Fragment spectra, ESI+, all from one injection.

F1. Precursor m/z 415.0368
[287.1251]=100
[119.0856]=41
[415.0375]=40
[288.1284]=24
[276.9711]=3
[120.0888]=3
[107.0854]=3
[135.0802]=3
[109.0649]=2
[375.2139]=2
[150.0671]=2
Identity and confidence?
No confident match or formula. RT = 9.7 min

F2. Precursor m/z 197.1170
[179.1066]=100 C11H15O2+
[197.1174]=96 precursor
[135.1167]=57 C10H15+
[107.0855]=34 C8H11+
[133.1011]=32 C10H13+
[161.0961]=27 C11H13O+
[174.9850]=23
[180.1103]=19
[93.0699]=11 C7H9+
[136.1201]=7
[105.0699]=7 C8H9+
[151.1119]=7 C10H15O+
[124.0758]=7
[119.0854]=6 C9H11+
[95.0491]=6 C6H7O+
[137.0959]=6 C9H13O+
[137.0598]=5 C8H9O2+
[134.1044]=5
[121.0648]=5 C8H9O+
[91.0542]=5 C7H7+
[109.0647]=5 C7H9O+
[162.0996]=4
Annotation?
Putatively Loliolide (C11H16O3, [M+H]+): CC1(C)CC(O)CC2(C)OC(=O)C=C12. Class: Organoheterocyclic compounds / Benzofurans. RT = 4.7 min

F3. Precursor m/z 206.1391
[76.0759]=100 C3H10NO+
[206.1385]=84 precursor
[188.1281]=43 C9H18NO3+
[102.0550]=30 C4H8NO2+
[170.1176]=21 C9H16NO2+
[128.9507]=12
[146.9613]=9
[103.0753]=7 C5H11O2+
[85.0649]=6 C5H9O+
[189.1312]=6
[95.0492]=5 C6H7O+
[77.0792]=4
[149.9406]=4
[166.9431]=3
[183.9371]=3
[84.0446]=3 C4H6NO+
[166.0289]=3
[171.1210]=2
[125.0024]=2
[151.9375]=2
[86.0600]=2 C4H8NO+
[131.9301]=2
What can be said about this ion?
[M+H]+ of C9H19NO4. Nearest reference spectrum Dexpanthenol, C(CCO)NC(=O)C(O)C(C)(C)CO; the fit is partial, so an isomer is as likely. Compound class: Lipids and lipid-like molecules > Fatty Acyls. RT = 0.7 min

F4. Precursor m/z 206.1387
[76.0759]=100 C3H10NO+
[206.1386]=80 precursor
[188.1281]=44 C9H18NO3+
[102.0549]=29 C4H8NO2+ (*C(=O)NCCCO)
[170.1176]=20 C9H16NO2+
[103.0753]=7 C5H11O2+ (*C(O)C(C)(C)CO)
[189.1314]=6
[95.0492]=5 C6H7O+
[85.0649]=5 C5H9O+
[77.0792]=4
[171.1209]=3
[84.0445]=2 C4H6NO+
[113.0597]=2 C6H9O2+
Identity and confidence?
C9H19NO4, seen as [M+H]+. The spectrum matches Dexpanthenol, CC(C)(CO)C(O)C(=O)NCCCO (MSI level 2). Regioisomers cannot be ruled out by MS2. RT = 1.5 min

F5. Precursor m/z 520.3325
[89.0598]=100 C4H9O2+ (*CCOCCO)
[133.0859]=67 C6H13O3+ (*CCOCCOCCO)
[177.1122]=20 C8H17O4+ (*CCOCCOCCOCCO)
[87.0442]=10 C4H7O2+
[503.3062]=8 C22H47O12+
[134.0894]=5
[131.0704]=4 C6H11O3+
[504.3053]=4
[90.0631]=4
[447.3451]=4
[221.1376]=3 C10H21O5+ (*CCOCCOCCOCCOCCO)
[95.0490]=3
[175.0967]=2 C8H15O4+
[178.1158]=2
[107.0704]=2
Which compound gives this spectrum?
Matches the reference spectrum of undecaethylene glycol. Formula C22H46O12, ion [M+NH4]+, structure OCCOCCOCCOCCOCCOCCOCCOCCOCCOCCOCCO. Stereochemistry is not determined. Compound class: Organic oxygen compounds / Organooxygen compounds. RT = 4.3 min

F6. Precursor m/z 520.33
[89.0598]=100 C4H9O2+ (*CCOCCO)
[133.0859]=71 C6H13O3+ (*CCOCCOCCO)
[177.1123]=20 C8H17O4+ (*CCOCCOCCOCCO)
[87.0441]=11 C4H7O2+
[503.3062]=8 C22H47O12+
[90.0632]=7
[134.0894]=5
[447.3470]=4
[221.1384]=4 C10H21O5+ (*CCOCCOCCOCCOCCO)
[131.0702]=3 C6H11O3+
[109.0649]=3
[504.3083]=2
What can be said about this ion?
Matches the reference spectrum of undecaethylene glycol. Formula C22H46O12, ion [M+NH4]+, structure OCCOCCOCCOCCOCCOCCOCCOCCOCCOCCOCCO. Isomers are not excluded. Compound class: Organooxygen compounds. RT = 4.1 min

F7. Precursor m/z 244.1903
[226.1802]=100 C13H24NO2+
[180.1746]=28 C12H22N+
[227.1837]=19
[163.1481]=15 C12H19+
[83.0856]=9 C6H11+
[81.0701]=9 C6H9+
[95.0855]=7 C7H11+
[107.0855]=7 C8H11+
[121.1011]=6 C9H13+
[97.1012]=6 C7H13+
[181.1586]=6 C12H21O+
[208.1694]=5
[173.1324]=5 C13H17+
[181.1779]=5
[198.1851]=5 C12H24NO+
[93.0699]=4
[111.0802]=3 C7H11O+
[164.1517]=3
[109.1012]=3
[138.1277]=2
[135.1171]=2
[97.0648]=2
Identity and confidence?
N-Undecanoylglycine, C13H25NO3, [M+H]+, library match (level 2). SMILES CCCCCCCCCCC(=O)NCC(=O)O Chain, branch and double-bond positions are not determined. Compound class: Organic acids and derivatives / Carboxylic acids and derivatives. RT = 7.3 min

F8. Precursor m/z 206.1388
[76.0759]=100 C3H10NO+
[206.1386]=78 precursor
[188.1281]=42 C9H18NO3+
[102.0550]=28 C4H8NO2+ (*C(=O)NCCCO)
[170.1176]=21 C9H16NO2+
[103.0753]=6 C5H11O2+ (*C(O)C(C)(C)CO)
[95.0492]=6 C6H7O+
[189.1314]=5
[85.0649]=5 C5H9O+
[77.0792]=4
[171.1210]=3
[84.0445]=2 C4H6NO+
[183.0060]=2
[113.0597]=2 C6H9O2+
What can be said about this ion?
Neutral formula C9H19NO4 ([M+H]+); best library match Dexpanthenol, SMILES CC(C)(CO)C(O)C(=O)NCCCO. RT = 1.0 min

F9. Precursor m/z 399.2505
[199.0729]=100 C6H16O5P+
[101.0961]=41 C6H13O+
[299.1612]=35 C12H28O6P+
[83.0857]=29 C6H11+
[98.9842]=22 H4O4P+
[143.0104]=19 C2H8O5P+
[200.0763]=8
[300.1646]=7
[124.9998]=7 C2H6O4P+
[399.2535]=5 precursor
[271.1538]=5
[89.0597]=4
[121.0648]=3
[102.0994]=3
[243.0992]=3 C8H20O6P+
[84.0890]=2
[225.0887]=2 C8H18O5P+
What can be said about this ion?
Level 3: C18H39O7P | [M+H]+ | Tri(butoxyethyl)phosphate or isomer | C(CC)COCCOP(=O)(OCCOCCCC)OCCOCCCC. RT = 10.4 min

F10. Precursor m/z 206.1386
[76.0759]=100 C3H10NO+
[206.1386]=79 precursor
[188.1280]=44 C9H18NO3+
[102.0549]=30 C4H8NO2+ (*C(=O)NCCCO)
[170.1175]=20 C9H16NO2+
[103.0753]=7 C5H11O2+ (*C(O)C(C)(C)CO)
[85.0649]=6 C5H9O+
[189.1314]=6
[95.0491]=5 C6H7O+
[77.0792]=4
[171.1210]=3
[84.0444]=2 C4H6NO+
[113.0596]=2 C6H9O2+
What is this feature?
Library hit: Dexpanthenol; C9H19NO4; [M+H]+; CC(C)(CO)C(O)C(=O)NCCCO. Regioisomers cannot be ruled out by MS2. Belongs to Fatty Acyls. RT = 1.7 min

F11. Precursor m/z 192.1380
[119.0491]=100 C8H7O+ (*C(=O)c1cccc(C)c1)
[192.1381]=74 precursor
[120.0524]=11
[100.0757]=6 C5H10NO+ (*C(=O)N(CC)CC)
[109.0648]=3 C7H9O+
[91.0542]=3 C7H7+ (*c1cccc(C)c1)
Identity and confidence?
[M+H]+ of DEET (C12H17NO); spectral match. CCN(CC)C(=O)c1cccc(C)c1 Stereochemistry is not determined. Belongs to Benzenoids / Benzene and substituted derivatives. RT = 7.8 min

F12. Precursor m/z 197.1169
[179.1066]=100 C11H15O2+
[197.1173]=77 precursor
[135.1167]=53 C10H15+
[107.0855]=38 C8H11+
[133.1011]=35 C10H13+
[161.0961]=29 C11H13O+
[180.1101]=16
[93.0699]=11 C7H9+
[136.1202]=9
[174.9851]=9
[105.0699]=7 C8H9+
[91.0542]=7 C7H7+
[151.1118]=5 C10H15O+
[134.1045]=5
[162.0995]=5
[108.0889]=4
[119.0854]=4 C9H11+
[137.0960]=4 C9H13O+
[121.0648]=4 C8H9O+
[95.0491]=4 C6H7O+
[137.0598]=3 C8H9O2+
[109.1012]=3 C8H13+
Which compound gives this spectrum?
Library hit: Loliolide; C11H16O3; [M+H]+; CC1(C)CC(O)CC2(C)OC(=O)C=C12. Belongs to Benzofurans. RT = 4.6 min

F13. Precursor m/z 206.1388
[76.0759]=100 C3H10NO+
[206.1386]=75 precursor
[188.1281]=41 C9H18NO3+
[102.0550]=28 C4H8NO2+ (*C(=O)NCCCO)
[170.1176]=21 C9H16NO2+
[103.0753]=6 C5H11O2+ (*C(O)C(C)(C)CO)
[85.0649]=5 C5H9O+
[189.1314]=5
[95.0492]=5 C6H7O+
[77.0792]=4
[171.1210]=3
[84.0444]=2 C4H6NO+
Best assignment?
Putatively Dexpanthenol (C9H19NO4, [M+H]+): CC(C)(CO)C(O)C(=O)NCCCO. Belongs to Lipids and lipid-like molecules / Fatty Acyls. RT = 1.4 min

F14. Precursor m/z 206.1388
[76.0759]=100 C3H10NO+
[206.1385]=73 precursor
[188.1281]=39 C9H18NO3+
[102.0550]=26 C4H8NO2+
[170.1175]=18 C9H16NO2+
[125.0025]=8
[125.9610]=7
[107.9504]=6
[103.0752]=6 C5H11O2+
[128.9507]=6
[85.0649]=5 C5H9O+
[95.0492]=5 C6H7O+
[189.1313]=5
[161.9973]=5
[151.9765]=5
[90.9477]=5
[166.0288]=4
[77.0792]=4
[106.9919]=4
[84.0446]=3 C4H6NO+
[89.9400]=3
[139.0181]=3
Annotation?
Formula C9H19NO4, ion [M+H]+. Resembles Dexpanthenol (CC(C)(CO)C(O)C(=O)NCCCO) but not peak for peak; possibly an isomer. Compound class: Fatty Acyls. RT = 0.8 min

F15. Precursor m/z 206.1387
[76.0759]=100 C3H10NO+
[206.1384]=76 precursor
[188.1281]=40 C9H18NO3+
[102.0549]=28 C4H8NO2+ (*C(=O)NCCCO)
[170.1176]=18 C9H16NO2+
[103.0753]=6 C5H11O2+ (*C(O)C(C)(C)CO)
[189.1310]=5
[85.0649]=5 C5H9O+
[95.0492]=5 C6H7O+
[77.0792]=4
[171.1209]=3
[113.0597]=3 C6H9O2+
[84.0445]=2 C4H6NO+
Identity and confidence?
Dexpanthenol, C9H19NO4, [M+H]+, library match (level 2). SMILES CC(C)(CO)C(O)C(=O)NCCCO Regioisomers cannot be ruled out by MS2. Class: Lipids and lipid-like molecules / Fatty Acyls. RT = 1.9 min

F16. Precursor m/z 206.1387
[76.0759]=100 C3H10NO+
[206.1386]=73 precursor
[188.1281]=40 C9H18NO3+
[102.0550]=27 C4H8NO2+ (*C(=O)NCCCO)
[170.1176]=20 C9H16NO2+
[103.0753]=6 C5H11O2+ (*C(O)C(C)(C)CO)
[189.1315]=5
[85.0649]=5 C5H9O+
[95.0491]=5 C6H7O+
[77.0792]=4
[171.1211]=2
[84.0445]=2 C4H6NO+
Annotation?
[M+H]+ of Dexpanthenol (C9H19NO4); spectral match. CC(C)(CO)C(O)C(=O)NCCCO Stereochemistry is not determined. RT = 1.1 min

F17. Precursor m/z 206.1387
[76.0759]=100 C3H10NO+
[206.1386]=79 precursor
[188.1281]=43 C9H18NO3+
[102.0549]=29 C4H8NO2+ (*C(=O)NCCCO)
[170.1176]=20 C9H16NO2+
[103.0753]=6 C5H11O2+ (*C(O)C(C)(C)CO)
[189.1314]=6
[85.0649]=6 C5H9O+
[95.0491]=5 C6H7O+
[77.0791]=4
[171.1210]=3
[84.0444]=2 C4H6NO+
[113.0597]=2 C6H9O2+
[152.1069]=2 C9H14NO+
What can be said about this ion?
Neutral formula C9H19NO4 ([M+H]+); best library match Dexpanthenol, SMILES C(C)(C)(CO)C(O)C(=O)NCCCO. Stereochemistry is not determined. Belongs to Lipids and lipid-like molecules / Fatty Acyls. RT = 1.6 min

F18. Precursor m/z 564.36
[89.0598]=100 C4H9O2+ (*CCOCCO)
[133.0859]=67 C6H13O3+ (*CCOCCOCCO)
[177.1123]=21 C8H17O4+ (*CCOCCOCCOCCO)
[87.0442]=12 C4H7O2+
[547.3328]=6 C24H51O13+
[447.3458]=5
[134.0892]=5
[90.0632]=4
[131.0703]=4 C6H11O3+
[221.1385]=4 C10H21O5+ (*CCOCCOCCOCCOCCO)
[547.1804]=3
[548.3369]=3
Which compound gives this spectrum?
Putatively dodecaethylene glycol (C24H50O13, [M+NH4]+): OCCOCCOCCOCCOCCOCCOCCOCCOCCOCCOCCOCCO Regioisomers cannot be ruled out by MS2. (Organooxygen compounds). RT = 4.3 min

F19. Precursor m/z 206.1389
[76.0759]=100 C3H10NO+
[206.1386]=76 precursor
[188.1281]=41 C9H18NO3+
[102.0550]=29 C4H8NO2+ (*C(=O)NCCCO)
[170.1176]=21 C9H16NO2+
[103.0754]=7 C5H11O2+ (*C(O)C(C)(C)CO)
[189.1313]=6
[85.0649]=5 C5H9O+
[95.0492]=5 C6H7O+
[77.0792]=4
[171.1210]=2
[84.0446]=2 C4H6NO+
[113.0597]=2 C6H9O2+
What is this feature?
[M+H]+, C9H19NO4, CC(C)(CO)C(O)C(=O)NCCCO, Dexpanthenol [level 2]. Class: Lipids and lipid-like molecules > Fatty Acyls. RT = 0.9 min

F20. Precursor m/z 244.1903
[226.1803]=100 C13H24NO2+
[180.1747]=30 C12H22N+
[227.1837]=21
[163.1482]=17 C12H19+
[81.0701]=10 C6H9+
[95.0856]=9 C7H11+
[83.0857]=8 C6H11+
[107.0855]=7 C8H11+
[181.1587]=7 C12H21O+
[97.1012]=6 C7H13+
[121.1012]=6 C9H13+
[198.1852]=6 C12H24NO+
[208.1694]=5
[181.1780]=5
[173.1325]=5 C13H17+
[93.0700]=4
[111.0804]=3 C7H11O+
[124.1120]=3
[97.0649]=3
[164.1517]=3
[110.0967]=2
[100.0758]=2
Best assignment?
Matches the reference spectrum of N-Undecanoylglycine. Formula C13H25NO3, ion [M+H]+, structure C(=O)(O)CNC(=O)CCCCCCCCCC. Chain isomers are possible. Class: Carboxylic acids and derivatives. RT = 7.4 min

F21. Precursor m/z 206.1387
[76.0759]=100 C3H10NO+
[206.1385]=83 precursor
[188.1280]=44 C9H18NO3+
[102.0549]=29 C4H8NO2+ (*C(=O)NCCCO)
[170.1175]=22 C9H16NO2+
[103.0753]=6 C5H11O2+ (*C(O)C(C)(C)CO)
[189.1314]=6
[85.0649]=6 C5H9O+
[95.0491]=5 C6H7O+
[77.0791]=4
[171.1211]=3
[84.0444]=2 C4H6NO+
What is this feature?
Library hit: Dexpanthenol; C9H19NO4; [M+H]+; CC(C)(CO)C(O)C(=O)NCCCO. RT = 1.2 min

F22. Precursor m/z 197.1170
[179.1067]=100 C11H15O2+
[197.1172]=96 precursor
[135.1168]=53 C10H15+
[107.0856]=35 C8H11+
[133.1012]=32 C10H13+
[161.0962]=30 C11H13O+
[174.9851]=20
[180.1105]=16
[93.0700]=10 C7H9+
[105.0700]=8 C8H9+
[136.1201]=8
[119.0855]=7 C9H11+
[137.0961]=6 C9H13O+
[124.0758]=6
[151.1119]=6 C10H15O+
[109.1012]=5 C8H13+
[162.0997]=5
[121.0648]=4 C8H9O+
[137.0598]=4 C8H9O2+
[108.0888]=4
[95.0490]=4 C6H7O+
[91.0543]=4 C7H7+
Which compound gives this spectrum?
C11H16O3, seen as [M+H]+. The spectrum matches Loliolide, CC1(C)CC(O)CC2(C)OC(=O)C=C12 (MSI level 2). No standard was run, so an isomer is possible. RT = 4.8 min

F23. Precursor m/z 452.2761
[311.2576]=100 C19H35O3+
[312.2612]=25
[81.0701]=11 C6H9+
[280.2624]=8 C18H34NO+
[109.1012]=8 C8H13+
[93.0698]=8 C7H9+
[121.1011]=7 C9H13+
[107.0855]=7 C8H11+
[95.0856]=7 C7H11+
[155.0103]=7 C3H8O5P+
[83.0857]=6 C6H11+
[95.0494]=4 C6H7O+
[159.1171]=4
[237.2218]=3
[171.1164]=3
[119.0855]=3
[87.0444]=3
[105.0703]=3
[125.0960]=3
[123.1168]=3
[145.1008]=3
[175.1121]=3
Identity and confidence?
Lipid: LPE 16:1 (C21H42NO7P, [M+H]+). Double-bond position and branching are not determined. RT = 9.8 min

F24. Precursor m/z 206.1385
[76.0759]=100 C3H10NO+
[206.1387]=75 precursor
[188.1281]=41 C9H18NO3+
[102.0550]=28 C4H8NO2+ (*C(=O)NCCCO)
[170.1175]=20 C9H16NO2+
[103.0753]=6 C5H11O2+ (*C(O)C(C)(C)CO)
[189.1315]=5
[95.0491]=5 C6H7O+
[85.0649]=5 C5H9O+
[77.0792]=4
[171.1211]=3
[84.0445]=2 C4H6NO+
[113.0597]=2 C6H9O2+
Best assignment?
[M+H]+, C9H19NO4, CC(C)(CO)C(O)C(=O)NCCCO, Dexpanthenol [level 2] Stereochemistry is not determined. Belongs to Fatty Acyls. RT = 1.8 min

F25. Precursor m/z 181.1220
[181.1223]=100 precursor
[135.1168]=20 C10H15+
[163.1117]=18 C11H15O+
[107.0855]=10 C8H11+
[121.1012]=7 C9H13+
[95.0854]=6 C7H11+
[145.1012]=5 C11H13+
[139.0753]=4 C8H11O2+
[93.0698]=4 C7H9+
[136.1203]=4
[140.0685]=3
[123.0804]=3 C8H11O+
[81.0701]=3 C6H9+
[164.1155]=3
[149.0961]=3
[125.0601]=3 C7H9O2+
[121.0650]=2 C8H9O+
[176.9809]=2
[116.9721]=2
[153.1275]=1 C10H17O+
[79.0543]=1 C6H7+
[119.0855]=1 C9H11+
What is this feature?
Level 3: C11H16O2 | [M+H]+ | Dihydroactinidiolide or isomer | CC1(C)CCCC2(C)OC(=O)C=C12. RT = 7.7 min

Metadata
Source given for the study: environmental samples
Mass spectrometer: Q Exactive
Preparation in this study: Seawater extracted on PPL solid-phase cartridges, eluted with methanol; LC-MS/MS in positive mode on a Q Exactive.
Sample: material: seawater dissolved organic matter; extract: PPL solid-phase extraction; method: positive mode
Study: Marine DOM Hawaii K-Bay Survey
Repository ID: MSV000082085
